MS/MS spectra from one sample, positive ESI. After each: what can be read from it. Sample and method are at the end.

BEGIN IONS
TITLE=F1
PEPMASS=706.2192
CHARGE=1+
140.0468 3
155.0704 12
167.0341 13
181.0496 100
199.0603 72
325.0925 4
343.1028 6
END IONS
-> Fragment formulas: 199.0603 C9H11O5+, 181.0496 C9H9O4+. Ion C29H40NO19+, likely [M+NH4]+ of C29H36O19; structure open. Class: Tannins. tR 4.1 min.

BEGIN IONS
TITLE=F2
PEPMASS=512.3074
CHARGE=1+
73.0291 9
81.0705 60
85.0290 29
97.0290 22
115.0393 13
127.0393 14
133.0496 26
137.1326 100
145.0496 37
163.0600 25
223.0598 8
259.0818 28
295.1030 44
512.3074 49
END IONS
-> Fragment formulas: 295.1030 C11H19O9+, 259.0818 C11H15O7+, 145.0496 C6H9O4+, 137.1326 C10H17+, 85.0290 C4H5O2+, 81.0705 C6H9+. Ion C23H46NO11+, likely [M+NH4]+ of C23H42O11; structure open. tR 4.2 min.

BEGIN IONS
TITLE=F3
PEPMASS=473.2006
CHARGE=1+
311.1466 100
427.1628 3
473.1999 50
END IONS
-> Ion C20H34NaO11+, likely [M+Na]+ of C20H34O11; structure open. tR 4.3 min.

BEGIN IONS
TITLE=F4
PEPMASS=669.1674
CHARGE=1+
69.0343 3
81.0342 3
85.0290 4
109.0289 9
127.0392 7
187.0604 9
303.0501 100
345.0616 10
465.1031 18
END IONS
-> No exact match. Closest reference: Linocinamarin, O=c1c(OC2OC(CO)C(O)C(O)C2O)c(-c2ccc(O)cc2)oc2c(OC3OC(CO)C(O)C(O)C3O)c(O)cc(O)c12 ([M+H]+ 627.1556), shifted by +42.0106 (+C2H2O). Formula C29H32O18, [M+H]+. The formula is firmer than the structure. tR 4.3 min.

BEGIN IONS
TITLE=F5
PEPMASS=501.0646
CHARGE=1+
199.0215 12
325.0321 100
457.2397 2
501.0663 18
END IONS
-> Assigned ions: 325.0321 C15H10NaO7+, 199.0215 C6H8NaO6+. Ion formula C21H18NaO13+; adduct and structure open. tR 4.6 min.

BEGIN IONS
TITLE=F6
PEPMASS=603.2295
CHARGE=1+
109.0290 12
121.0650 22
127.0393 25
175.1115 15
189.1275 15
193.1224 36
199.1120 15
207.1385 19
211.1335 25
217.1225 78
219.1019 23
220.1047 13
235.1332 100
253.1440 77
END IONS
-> Peaks explained: 235.1332 C14H19O3+, 217.1225 C14H17O2+. Tentative composition C27H39O15+. tR 4.6 min.

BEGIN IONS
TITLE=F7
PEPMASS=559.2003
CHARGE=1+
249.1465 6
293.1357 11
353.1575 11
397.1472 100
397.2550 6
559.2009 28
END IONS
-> Fragment formulas: 397.1472 C17H26NaO9+, 353.1575 C16H26NaO7+, 293.1357 C14H22NaO5+. Ion C23H36NaO14+, likely [M+Na]+ of C23H36O14; structure open. tR 4.6 min.

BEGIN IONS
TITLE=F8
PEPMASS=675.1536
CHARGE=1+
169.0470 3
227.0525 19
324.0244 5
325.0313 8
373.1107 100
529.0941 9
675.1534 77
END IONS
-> Main product ions: 373.1107 C14H22NaO10+, 227.0525 C8H12NaO6+. Ion C29H32NaO17+, likely [M+Na]+ of C29H32O17; structure open. Class: Flavonoids. tR 4.6 min.
Possible structures for C29H32O17 [M+Na]+ (probability): CC(=O)OC1C(Oc2c(-c3ccc(O)c(O)c3)oc3cc(O)cc(O)c3c2=O)OC(COC2OC(C)C(O)C(O)C2O)C(O)C1O 0.12; none of these 0.88

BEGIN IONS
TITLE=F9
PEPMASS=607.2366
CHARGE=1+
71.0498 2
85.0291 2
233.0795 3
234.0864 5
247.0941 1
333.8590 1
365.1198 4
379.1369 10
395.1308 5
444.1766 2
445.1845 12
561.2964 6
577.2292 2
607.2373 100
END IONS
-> Ion C28H40NaO13+, likely [M+Na]+ of C28H40O13; structure open. Class: Lignan glycosides. tR 4.6 min.
Possible structures for C28H40O13 [M+Na]+ (probability): COc1cc(CCCO)cc(OC)c1OC(CO)Cc1cc(OC)c(OC2OC(CO)C(O)C(O)C2O)c(OC)c1 0.52; none of these 0.48

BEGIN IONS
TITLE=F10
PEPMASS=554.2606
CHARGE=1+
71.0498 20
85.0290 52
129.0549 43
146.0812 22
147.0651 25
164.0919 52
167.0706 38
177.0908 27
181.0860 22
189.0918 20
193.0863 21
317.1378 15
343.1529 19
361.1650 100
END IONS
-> Ion formula C27H40NO11+; adduct and structure open. Class: 2-arylbenzofuran flavonoids. tR 4.8 min.

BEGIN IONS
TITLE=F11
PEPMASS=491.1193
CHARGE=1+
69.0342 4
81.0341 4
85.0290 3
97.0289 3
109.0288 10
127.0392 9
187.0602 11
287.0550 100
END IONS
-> Main product ions: 287.0550 C15H11O6+, 187.0602 C8H11O5+, 127.0392 C6H7O3+, 109.0288 C6H5O2+. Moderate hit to kaempferol-O-acetylhexoside, CC(=O)OCC1OC(Oc2c(-c3ccc(O)cc3)oc3cc(O)cc(O)c3c2=O)C(O)C(O)C1O; C23H22O12 as [M+H]+. The formula is firmer than the structure. Belongs to Phenylpropanoids and polyketides / Flavonoids. tR 4.8 min.

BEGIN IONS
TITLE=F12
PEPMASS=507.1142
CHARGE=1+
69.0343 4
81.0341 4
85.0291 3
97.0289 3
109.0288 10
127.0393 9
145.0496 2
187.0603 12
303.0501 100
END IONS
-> Fragment formulas: 303.0501 C15H11O7+, 187.0603 C8H11O5+, 109.0288 C6H5O2+. Neutral formula C23H22O13 ([M+H]+); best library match Quercetin-3-O-glucosyl-6''-acetate, SMILES CC(=O)OCC1OC(Oc2c(-c3ccc(O)c(O)c3)oc3cc(O)cc(O)c3c2=O)C(O)C(O)C1O. Regioisomers cannot be ruled out by MS2. Belongs to Flavonoids. tR 4.9 min.

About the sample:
Species: Hamamelis vernalis
Acquired on: Orbitrap Fusion
This injection: setting: botanical garden, adult live plants; material: leaf
Dataset: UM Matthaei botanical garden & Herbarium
Tags: Plant peptides
